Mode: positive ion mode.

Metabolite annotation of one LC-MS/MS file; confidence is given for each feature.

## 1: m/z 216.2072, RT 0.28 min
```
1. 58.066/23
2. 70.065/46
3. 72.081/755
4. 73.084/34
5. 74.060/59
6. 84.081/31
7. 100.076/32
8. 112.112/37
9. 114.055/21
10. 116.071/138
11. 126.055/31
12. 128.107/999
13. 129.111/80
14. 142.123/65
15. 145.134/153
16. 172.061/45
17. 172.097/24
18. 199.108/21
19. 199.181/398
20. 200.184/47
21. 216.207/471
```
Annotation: Likely formula C11H25N3O ([M+H]+, ion C11H26N3O+). Likely class: Carboximidic acids and derivatives.
Structure candidates for C11H25N3O [M+H]+, most likely first: CCCC(=O)NCCCNCCCCN (in silico) 0.11; N-[3-(4-aminobutylamino)propyl]-2-methylpropanamide, CC(C)C(=O)NCCCNCCCCN (in silico) 0.04; not listed 0.85
Peaks: 216.207 C11H26N3O+ precursor; 199.181 C11H23N2O+; 145.134 C7H17N2O+; 142.123 C8H16NO+; 128.107 C7H14NO+; 74.060 C3H8NO+; 72.081 C4H10N+; 70.065 C4H8N+

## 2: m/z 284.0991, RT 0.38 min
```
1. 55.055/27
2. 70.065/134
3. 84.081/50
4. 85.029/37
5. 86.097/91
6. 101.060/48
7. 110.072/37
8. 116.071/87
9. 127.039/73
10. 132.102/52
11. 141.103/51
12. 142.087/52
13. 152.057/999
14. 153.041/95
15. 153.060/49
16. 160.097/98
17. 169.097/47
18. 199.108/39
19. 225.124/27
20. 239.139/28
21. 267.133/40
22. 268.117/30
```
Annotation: Likely formula C10H13N5O5 ([M+H]+, ion C10H14N5O5+).
Structure candidates for C10H13N5O5 [M+H]+, most likely first: Guanosine, Nc1nc2c(ncn2C2OC(CO)C(O)C2O)c(=O)[nH]1 0.26; Crotonoside, Nc1nc(O)nc2c1ncn2C1OC(CO)C(O)C1O 0.08; Nc1c2ncn(C3OC(CO)C(O)C3O)c2nc[n+]1[O-] 0.03; not listed 0.63
Peaks: 169.097 C8H13N2O2+; 160.097 C7H14NO3+; 153.041 C5H5N4O2+; 152.057 C5H6N5O+; 142.087 C7H12NO2+; 141.103 C7H13N2O+; 127.039 C6H7O3+; 116.071 C5H10NO2+; 101.060 C5H9O2+; 84.081 C5H10N+; 70.065 C4H8N+

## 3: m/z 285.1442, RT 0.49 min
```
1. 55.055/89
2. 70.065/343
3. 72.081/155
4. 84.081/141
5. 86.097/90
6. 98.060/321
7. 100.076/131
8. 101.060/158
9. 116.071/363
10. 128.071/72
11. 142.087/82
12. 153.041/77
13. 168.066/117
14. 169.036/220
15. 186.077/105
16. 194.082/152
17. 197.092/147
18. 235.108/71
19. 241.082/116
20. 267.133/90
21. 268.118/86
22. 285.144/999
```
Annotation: Ion formula probably C13H21N2O5+.
Peaks: 285.144 C13H21N2O5+ precursor; 268.118 C13H18NO5+; 267.133 C13H19N2O4+; 241.082 C10H13N2O5+; 235.108 C12H15N2O3+; 197.092 C9H13N2O3+; 194.082 C10H12NO3+; 186.077 C8H12NO4+; 168.066 C8H10NO3+; 142.087 C7H12NO2+; 128.071 C6H10NO2+; 116.071 C5H10NO2+; 101.060 C5H9O2+; 100.076 C5H10NO+; 98.060 C5H8NO+; 86.097 C5H12N+; 84.081 C5H10N+; 72.081 C4H10N+; 70.065 C4H8N+; 55.055 C4H7+

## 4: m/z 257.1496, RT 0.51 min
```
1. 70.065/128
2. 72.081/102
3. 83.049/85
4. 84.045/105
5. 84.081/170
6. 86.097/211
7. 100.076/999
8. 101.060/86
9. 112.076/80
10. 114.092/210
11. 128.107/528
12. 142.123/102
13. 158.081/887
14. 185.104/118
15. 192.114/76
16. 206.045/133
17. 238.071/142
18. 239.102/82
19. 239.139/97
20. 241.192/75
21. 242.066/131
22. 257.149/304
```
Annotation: Likely formula C12H20N2O4 ([M+H]+, ion C12H21N2O4+).
Peaks: 257.149 C12H21N2O4+ precursor; 239.139 C12H19N2O3+; 158.081 C7H12NO3+; 142.123 C8H16NO+; 128.107 C7H14NO+; 114.092 C6H12NO+; 112.076 C6H10NO+; 101.060 C5H9O2+; 100.076 C5H10NO+; 86.097 C5H12N+; 84.081 C5H10N+; 84.045 C4H6NO+; 83.049 C5H7O+; 72.081 C4H10N+; 70.065 C4H8N+

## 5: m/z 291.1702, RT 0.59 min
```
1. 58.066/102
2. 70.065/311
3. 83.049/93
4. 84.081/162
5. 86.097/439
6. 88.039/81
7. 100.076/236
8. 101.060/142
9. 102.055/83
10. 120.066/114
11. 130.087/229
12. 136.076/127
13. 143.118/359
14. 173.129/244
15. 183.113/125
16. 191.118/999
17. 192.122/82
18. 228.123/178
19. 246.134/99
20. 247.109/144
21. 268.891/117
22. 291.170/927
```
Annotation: The ion is C16H23N2O3+.
Peaks: 291.170 C16H23N2O3+ precursor; 247.109 C13H15N2O3+; 191.118 C11H15N2O+; 183.113 C9H15N2O2+; 173.129 C8H17N2O2+; 143.118 C7H15N2O+; 136.076 C8H10NO+; 130.087 C6H12NO2+; 120.066 C4H10NO3+; 102.055 C4H8NO2+; 101.060 C5H9O2+; 100.076 C5H10NO+; 88.039 C3H6NO2+; 86.097 C5H12N+; 84.081 C5H10N+; 83.049 C5H7O+; 70.065 C4H8N+; 58.066 C3H8N+

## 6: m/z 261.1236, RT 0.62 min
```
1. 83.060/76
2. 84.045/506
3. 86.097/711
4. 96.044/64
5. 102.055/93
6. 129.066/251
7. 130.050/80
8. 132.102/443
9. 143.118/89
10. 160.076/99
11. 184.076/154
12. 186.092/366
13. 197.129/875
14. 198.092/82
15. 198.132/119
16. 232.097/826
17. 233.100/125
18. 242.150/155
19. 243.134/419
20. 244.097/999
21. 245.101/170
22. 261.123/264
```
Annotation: The ion is C14H17N2O3+.
Peaks: 261.123 C14H17N2O3+ precursor; 244.097 C14H14NO3+; 232.097 C13H14NO3+; 198.092 C13H12NO+; 186.092 C12H12NO+; 184.076 C12H10NO+; 160.076 C10H10NO+; 130.050 C5H8NO3+; 129.066 C5H9N2O2+; 102.055 C4H8NO2+; 96.044 C5H6NO+; 86.097 C5H12N+; 84.045 C4H6NO+; 83.060 C4H7N2+

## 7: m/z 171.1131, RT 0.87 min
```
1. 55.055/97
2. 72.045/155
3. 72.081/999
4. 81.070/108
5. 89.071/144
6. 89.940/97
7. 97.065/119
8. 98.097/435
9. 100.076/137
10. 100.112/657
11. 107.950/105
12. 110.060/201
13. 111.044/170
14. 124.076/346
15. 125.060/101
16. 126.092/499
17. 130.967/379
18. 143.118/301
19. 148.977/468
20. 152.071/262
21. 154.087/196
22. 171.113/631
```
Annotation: The ion is C8H15N2O2+.
Peaks: 171.113 C8H15N2O2+ precursor; 154.087 C8H12NO2+; 143.118 C7H15N2O+; 126.092 C7H12NO+; 125.060 C7H9O2+; 124.076 C7H10NO+; 111.044 C6H7O2+; 110.060 C6H8NO+; 100.112 C6H14N+; 100.076 C5H10NO+; 98.097 C6H12N+; 97.065 C6H9O+; 89.071 C3H9N2O+; 81.070 C6H9+; 72.081 C4H10N+; 72.045 C3H6NO+; 55.055 C4H7+

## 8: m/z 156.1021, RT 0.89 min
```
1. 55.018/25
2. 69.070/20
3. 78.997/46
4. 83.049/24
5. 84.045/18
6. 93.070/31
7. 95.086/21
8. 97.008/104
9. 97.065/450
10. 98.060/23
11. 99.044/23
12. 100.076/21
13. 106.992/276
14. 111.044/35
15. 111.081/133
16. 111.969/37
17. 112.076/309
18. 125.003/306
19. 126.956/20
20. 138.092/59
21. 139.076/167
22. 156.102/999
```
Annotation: The ion is C8H14NO2+.
Peaks: 156.102 C8H14NO2+ precursor; 139.076 C8H11O2+; 138.092 C8H12NO+; 112.076 C6H10NO+; 111.081 C7H11O+; 111.044 C6H7O2+; 100.076 C5H10NO+; 99.044 C5H7O2+; 98.060 C5H8NO+; 97.065 C6H9O+; 95.086 C7H11+; 93.070 C7H9+; 84.045 C4H6NO+; 83.049 C5H7O+; 69.070 C5H9+; 55.018 C3H3O+

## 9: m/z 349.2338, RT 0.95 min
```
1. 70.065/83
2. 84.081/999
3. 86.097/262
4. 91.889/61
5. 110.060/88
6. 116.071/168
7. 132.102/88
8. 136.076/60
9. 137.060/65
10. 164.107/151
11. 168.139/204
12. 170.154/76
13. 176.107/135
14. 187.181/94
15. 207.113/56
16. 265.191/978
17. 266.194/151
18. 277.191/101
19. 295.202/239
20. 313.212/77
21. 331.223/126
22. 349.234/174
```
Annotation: Likely formula C16H32N2O6 ([M+H]+, ion C16H33N2O6+).
Peaks: 349.234 C16H33N2O6+ precursor; 331.223 C16H31N2O5+; 313.212 C16H29N2O4+; 295.202 C16H27N2O3+; 277.191 C16H25N2O2+; 265.191 C15H25N2O2+; 187.181 C10H23N2O+; 176.107 C11H14NO+; 170.154 C10H20NO+; 168.139 C10H18NO+; 164.107 C10H14NO+; 137.060 C8H9O2+; 136.076 C8H10NO+; 132.102 C6H14NO2+; 116.071 C5H10NO2+; 110.060 C6H8NO+; 86.097 C5H12N+; 84.081 C5H10N+; 70.065 C4H8N+

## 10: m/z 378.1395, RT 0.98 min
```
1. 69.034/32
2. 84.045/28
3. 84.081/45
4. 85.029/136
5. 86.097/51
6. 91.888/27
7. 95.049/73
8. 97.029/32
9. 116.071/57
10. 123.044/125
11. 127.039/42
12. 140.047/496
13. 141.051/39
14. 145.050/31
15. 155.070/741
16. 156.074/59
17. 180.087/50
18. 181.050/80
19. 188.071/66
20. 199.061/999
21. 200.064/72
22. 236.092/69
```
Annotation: The ion is C15H24NO10+. Likely class: Tannins.
Peaks: 236.092 C12H14NO4+; 199.061 C9H11O5+; 188.071 C11H10NO2+; 181.050 C9H9O4+; 180.087 C6H14NO5+; 155.070 C8H11O3+; 140.047 C7H8O3+•; 127.039 C6H7O3+; 123.044 C7H7O2+; 95.049 C6H7O+; 85.029 C4H5O2+

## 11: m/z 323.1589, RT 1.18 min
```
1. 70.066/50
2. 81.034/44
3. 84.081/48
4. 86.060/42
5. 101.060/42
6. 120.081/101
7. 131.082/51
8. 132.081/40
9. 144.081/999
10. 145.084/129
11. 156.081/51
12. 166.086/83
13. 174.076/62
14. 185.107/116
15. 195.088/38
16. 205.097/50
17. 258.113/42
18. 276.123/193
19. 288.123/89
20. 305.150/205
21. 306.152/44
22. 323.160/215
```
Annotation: Likely formula C16H22N2O5 ([M+H]+, ion C16H23N2O5+).
Peaks: 323.160 C16H23N2O5+ precursor; 305.150 C16H21N2O4+; 288.123 C16H18NO4+; 276.123 C15H18NO4+; 258.113 C15H16NO3+; 205.097 C11H13N2O2+; 185.107 C12H13N2+; 174.076 C7H12NO4+; 166.086 C9H12NO2+; 156.081 C11H10N+; 144.081 C10H10N+; 131.082 C5H11N2O2+; 120.081 C8H10N+; 101.060 C5H9O2+; 86.060 C4H8NO+; 84.081 C5H10N+; 81.034 C5H5O+; 70.066 C4H8N+

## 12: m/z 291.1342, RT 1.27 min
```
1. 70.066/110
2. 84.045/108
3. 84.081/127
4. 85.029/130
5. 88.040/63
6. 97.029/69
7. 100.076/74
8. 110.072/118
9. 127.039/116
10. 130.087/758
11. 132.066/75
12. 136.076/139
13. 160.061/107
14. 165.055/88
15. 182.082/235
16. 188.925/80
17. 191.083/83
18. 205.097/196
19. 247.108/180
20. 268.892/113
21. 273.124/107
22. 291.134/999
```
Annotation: The ion is C15H19N2O4+.
Peaks: 291.134 C15H19N2O4+ precursor; 273.124 C15H17N2O3+; 247.108 C13H15N2O3+; 205.097 C11H13N2O2+; 191.083 C10H11N2O2+; 182.082 C9H12NO3+; 165.055 C9H9O3+; 160.061 C6H10NO4+; 136.076 C8H10NO+; 132.066 C5H10NO3+; 130.087 C6H12NO2+; 127.039 C6H7O3+; 100.076 C5H10NO+; 97.029 C5H5O2+; 88.040 C3H6NO2+; 85.029 C4H5O2+; 84.081 C5H10N+; 84.045 C4H6NO+; 70.066 C4H8N+

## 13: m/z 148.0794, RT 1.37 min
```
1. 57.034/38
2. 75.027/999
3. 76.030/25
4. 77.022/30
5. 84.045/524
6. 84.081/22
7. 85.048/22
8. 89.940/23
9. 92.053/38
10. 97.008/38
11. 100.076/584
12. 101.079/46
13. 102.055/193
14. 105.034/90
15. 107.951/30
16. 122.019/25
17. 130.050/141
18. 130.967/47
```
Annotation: Likely formula C6H13NOS ([M+H]+, ion C6H14NOS+). Likely class: Carboximidic acids and derivatives.
Structure candidates for C6H13NOS [M+H]+, most likely first: N-(2-methylsulfanylethyl)propanamide, CCC(=O)NCCSC (in silico) 0.22; not listed 0.78
Peaks: 100.076 C5H10NO+; 84.045 C4H6NO+; 75.027 C3H7S+

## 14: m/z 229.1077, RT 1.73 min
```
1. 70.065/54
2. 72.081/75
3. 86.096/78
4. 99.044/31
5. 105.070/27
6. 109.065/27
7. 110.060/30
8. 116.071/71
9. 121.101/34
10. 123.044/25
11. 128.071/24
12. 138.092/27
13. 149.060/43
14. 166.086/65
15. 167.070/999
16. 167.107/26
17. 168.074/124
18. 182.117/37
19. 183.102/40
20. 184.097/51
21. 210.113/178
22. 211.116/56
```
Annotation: Likely formula C11H16O5 ([M+H]+, ion C11H17O5+).
Peaks: 183.102 C10H15O3+; 167.070 C9H11O3+; 149.060 C9H9O2+

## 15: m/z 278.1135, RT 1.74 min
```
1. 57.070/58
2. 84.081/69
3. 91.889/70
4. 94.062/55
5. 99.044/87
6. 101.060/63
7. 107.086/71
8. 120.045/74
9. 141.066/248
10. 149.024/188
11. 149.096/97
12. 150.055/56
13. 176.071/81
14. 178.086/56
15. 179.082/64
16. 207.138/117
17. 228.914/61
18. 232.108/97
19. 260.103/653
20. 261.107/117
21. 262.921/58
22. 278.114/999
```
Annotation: The ion is C13H16N3O4+.
Peaks: 278.114 C13H16N3O4+ precursor; 260.103 C13H14N3O3+; 232.108 C12H14N3O2+; 179.082 C9H11N2O2+; 178.086 C10H12NO2+; 176.071 C10H10NO2+; 150.055 C8H8NO2+; 149.096 C10H13O+; 149.024 C8H5O3+; 141.066 C6H9N2O2+; 120.045 C7H6NO+; 107.086 C8H11+; 101.060 C5H9O2+; 99.044 C5H7O2+; 84.081 C5H10N+; 57.070 C4H9+

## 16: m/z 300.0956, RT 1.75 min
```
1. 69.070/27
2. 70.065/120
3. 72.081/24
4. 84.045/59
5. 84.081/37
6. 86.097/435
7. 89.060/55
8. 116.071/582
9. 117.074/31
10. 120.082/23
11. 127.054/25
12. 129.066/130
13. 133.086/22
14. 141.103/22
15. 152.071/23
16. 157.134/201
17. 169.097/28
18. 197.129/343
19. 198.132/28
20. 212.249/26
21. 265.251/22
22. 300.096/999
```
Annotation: The ion is C13H15N3NaO4+. This ion alone may not settle the call.
Peaks: 300.096 C13H15N3NaO4+ precursor; 169.097 C8H13N2O2+; 152.071 C8H10NO2+; 129.066 C5H9N2O2+; 127.054 C10H7+; 120.082 C8H10N+; 116.071 C5H10NO2+; 89.060 C4H9O2+; 86.097 C5H12N+; 84.081 C5H10N+; 84.045 C4H6NO+; 72.081 C4H10N+; 70.065 C4H8N+; 69.070 C5H9+

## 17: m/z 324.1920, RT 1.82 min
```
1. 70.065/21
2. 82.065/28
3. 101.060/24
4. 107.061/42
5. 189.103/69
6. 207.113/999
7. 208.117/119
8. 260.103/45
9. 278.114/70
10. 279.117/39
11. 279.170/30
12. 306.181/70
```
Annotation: Ion formula probably C16H26N3O4+.
Peaks: 306.181 C16H24N3O3+; 207.113 C11H15N2O2+; 189.103 C11H13N2O+; 107.061 C6H7N2+

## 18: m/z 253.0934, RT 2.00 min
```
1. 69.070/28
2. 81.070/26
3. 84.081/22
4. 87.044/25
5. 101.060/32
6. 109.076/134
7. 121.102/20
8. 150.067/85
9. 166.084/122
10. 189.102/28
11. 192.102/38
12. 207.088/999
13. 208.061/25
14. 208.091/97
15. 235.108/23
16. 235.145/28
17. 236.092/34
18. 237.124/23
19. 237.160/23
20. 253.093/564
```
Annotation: Likely formula C10H12N4O4 ([M+H]+, ion C10H13N4O4+).
Structure candidates for C10H12N4O4 [M+H]+, most likely first: 2-(1,3,7-trimethyl-2,6-dioxopurin-8-yl)acetic acid, Cn1c(=O)c2c(nc(CC(=O)O)n2C)n(C)c1=O 0.14; 2-(1,3,9-trimethyl-2,6-dioxopurin-8-yl)acetic acid, Cn1c(=O)c2nc(CC(=O)O)n(C)c2n(C)c1=O 0.04; CC(C(=O)O)c1nc2c([nH]1)c(=O)n(C)c(=O)n2C (in silico) 0.04; not listed 0.78
Peaks: 253.093 C10H13N4O4+ precursor; 207.088 C9H11N4O2+; 150.067 C7H8N3O+; 109.076 C6H9N2+

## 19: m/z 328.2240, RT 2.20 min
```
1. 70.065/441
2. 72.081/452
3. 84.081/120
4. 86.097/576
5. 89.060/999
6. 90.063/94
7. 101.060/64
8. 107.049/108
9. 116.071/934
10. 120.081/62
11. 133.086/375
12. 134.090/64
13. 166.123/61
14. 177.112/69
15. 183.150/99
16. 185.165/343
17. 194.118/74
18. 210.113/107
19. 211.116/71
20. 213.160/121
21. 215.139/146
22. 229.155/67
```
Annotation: Likely formula C16H29N3O4 ([M+H]+, ion C16H30N3O4+).
Peaks: 229.155 C11H21N2O3+; 215.139 C10H19N2O3+; 213.160 C11H21N2O2+; 210.113 C11H16NO3+; 194.118 C11H16NO2+; 185.165 C10H21N2O+; 183.150 C10H19N2O+; 166.123 C10H16NO+; 120.081 C8H10N+; 116.071 C5H10NO2+; 107.049 C7H7O+; 101.060 C5H9O2+; 86.097 C5H12N+; 84.081 C5H10N+; 72.081 C4H10N+; 70.065 C4H8N+

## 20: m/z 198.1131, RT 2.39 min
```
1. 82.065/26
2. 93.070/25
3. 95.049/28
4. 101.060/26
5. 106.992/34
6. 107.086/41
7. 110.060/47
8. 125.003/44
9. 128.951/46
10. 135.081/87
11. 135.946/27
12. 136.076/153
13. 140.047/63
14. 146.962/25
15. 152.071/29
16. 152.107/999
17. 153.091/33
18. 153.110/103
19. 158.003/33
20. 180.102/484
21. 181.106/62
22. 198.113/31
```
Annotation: The ion is C10H16NO3+.
Peaks: 198.113 C10H16NO3+ precursor; 180.102 C10H14NO2+; 152.107 C9H14NO+; 136.076 C8H10NO+; 135.081 C9H11O+; 110.060 C6H8NO+; 107.086 C8H11+

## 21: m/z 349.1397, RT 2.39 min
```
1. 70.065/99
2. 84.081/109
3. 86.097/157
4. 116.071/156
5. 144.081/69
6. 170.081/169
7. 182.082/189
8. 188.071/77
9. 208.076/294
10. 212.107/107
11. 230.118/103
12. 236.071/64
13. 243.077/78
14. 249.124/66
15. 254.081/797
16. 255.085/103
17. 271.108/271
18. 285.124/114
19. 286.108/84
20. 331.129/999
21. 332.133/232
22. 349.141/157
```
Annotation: Level 4: C17H20N2O6 | [M+H]+.
Peaks: 349.141 C17H21N2O6+ precursor; 331.129 C17H19N2O5+; 286.108 C16H16NO4+; 285.124 C16H17N2O3+; 271.108 C15H15N2O3+; 254.081 C15H12NO3+; 249.124 C13H17N2O3+; 243.077 C13H11N2O3+; 236.071 C15H10NO2+; 230.118 C14H16NO2+; 212.107 C14H14NO+; 208.076 C14H10NO+; 188.071 C11H10NO2+; 182.082 C9H12NO3+; 170.081 C8H12NO3+; 144.081 C10H10N+; 116.071 C5H10NO2+; 86.097 C5H12N+; 84.081 C5H10N+; 70.065 C4H8N+

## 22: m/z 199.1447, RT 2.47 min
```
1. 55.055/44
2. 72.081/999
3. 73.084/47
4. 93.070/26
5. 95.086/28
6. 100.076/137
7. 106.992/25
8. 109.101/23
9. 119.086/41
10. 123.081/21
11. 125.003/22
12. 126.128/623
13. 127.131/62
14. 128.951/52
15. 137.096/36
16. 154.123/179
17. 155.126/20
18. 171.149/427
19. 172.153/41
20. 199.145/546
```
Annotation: The ion is C10H19N2O2+. Likely class: Carboxylic acids and derivatives.
Peaks: 199.145 C10H19N2O2+ precursor; 171.149 C9H19N2O+; 154.123 C9H16NO+; 126.128 C8H16N+; 119.086 C9H11+; 100.076 C5H10NO+; 72.081 C4H10N+; 55.055 C4H7+

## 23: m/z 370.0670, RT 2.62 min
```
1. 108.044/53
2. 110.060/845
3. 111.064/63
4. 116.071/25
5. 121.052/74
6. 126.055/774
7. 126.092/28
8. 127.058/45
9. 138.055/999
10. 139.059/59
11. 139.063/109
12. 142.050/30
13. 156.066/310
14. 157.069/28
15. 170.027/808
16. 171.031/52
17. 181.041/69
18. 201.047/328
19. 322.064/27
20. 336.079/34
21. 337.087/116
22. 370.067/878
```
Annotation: Likely formula C15H13F2N3O4S ([M+H]+, ion C15H14F2N3O4S+). Likely class: Benzimidazoles.
Structure candidates for C15H13F2N3O4S [M+H]+, most likely first: COc1c(CS(=O)c2nc3ccc(OC(F)F)cc3[nH]2)[nH]ccc1=O 0.30; COc1c(CSc2nc3cc(O)c(OC(F)F)cc3[nH]2)[nH]ccc1=O (in silico) 0.03; not listed 0.67
Peaks: 370.067 C15H14F2N3O4S+ precursor; 337.087 C15H13F2N3O4+•; 181.041 C8H6FN2O2+; 139.063 C7H9NO2+•; 126.055 C6H8NO2+; 110.060 C6H8NO+; 108.044 C6H6NO+

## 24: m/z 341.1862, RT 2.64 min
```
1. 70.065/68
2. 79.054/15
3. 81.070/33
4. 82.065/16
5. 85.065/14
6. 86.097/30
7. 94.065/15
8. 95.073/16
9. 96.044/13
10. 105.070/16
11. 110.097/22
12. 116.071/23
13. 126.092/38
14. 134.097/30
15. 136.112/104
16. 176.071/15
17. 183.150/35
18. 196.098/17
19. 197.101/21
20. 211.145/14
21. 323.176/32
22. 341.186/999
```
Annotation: Likely formula C20H24N2O3 ([M+H]+, ion C20H25N2O3+).
Structure candidates for C20H24N2O3 [M+H]+, most likely first: 3-hydroxyquinidine, C=CC1(O)CN2CCC1CC2C(O)c1ccnc2ccc(OC)cc12 0.09; C=CC1CN2CCC1CC2C(O)C1=c2cc(OC)ccc2=NC(=O)C1 0.08; C=CC1CN2CCC1CC2C(O)C1=C2OC2Nc2ccc(OC)cc21 0.03; not listed 0.80
Peaks: 341.186 C20H25N2O3+ precursor; 323.176 C20H23N2O2+; 211.145 C11H19N2O2+; 196.098 C10H14NO3+; 183.150 C10H19N2O+; 176.071 C10H10NO2+; 136.112 C9H14N+; 134.097 C9H12N+; 126.092 C7H12NO+; 116.071 C5H10NO2+; 110.097 C7H12N+; 105.070 C8H9+; 96.044 C5H6NO+; 94.065 C6H8N+; 86.097 C5H12N+; 85.065 C5H9O+; 82.065 C5H8N+; 81.070 C6H9+; 79.054 C6H7+; 70.065 C4H8N+

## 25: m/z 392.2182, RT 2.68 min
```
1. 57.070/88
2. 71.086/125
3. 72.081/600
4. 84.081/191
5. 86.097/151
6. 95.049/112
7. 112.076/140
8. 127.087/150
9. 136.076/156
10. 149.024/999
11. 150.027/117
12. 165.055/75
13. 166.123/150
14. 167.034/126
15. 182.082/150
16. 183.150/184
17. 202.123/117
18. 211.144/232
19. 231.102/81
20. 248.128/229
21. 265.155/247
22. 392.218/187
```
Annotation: Likely formula C20H29N3O5 ([M+H]+, ion C20H30N3O5+).
Peaks: 392.218 C20H30N3O5+ precursor; 265.155 C14H21N2O3+; 248.128 C14H18NO3+; 231.102 C14H15O3+; 211.144 C11H19N2O2+; 202.123 C13H16NO+; 183.150 C10H19N2O+; 182.082 C9H12NO3+; 167.034 C8H7O4+; 166.123 C10H16NO+; 165.055 C9H9O3+; 149.024 C8H5O3+; 136.076 C8H10NO+; 127.087 C6H11N2O+; 112.076 C6H10NO+; 95.049 C6H7O+; 86.097 C5H12N+; 84.081 C5H10N+; 72.081 C4H10N+; 71.086 C5H11+; 57.070 C4H9+
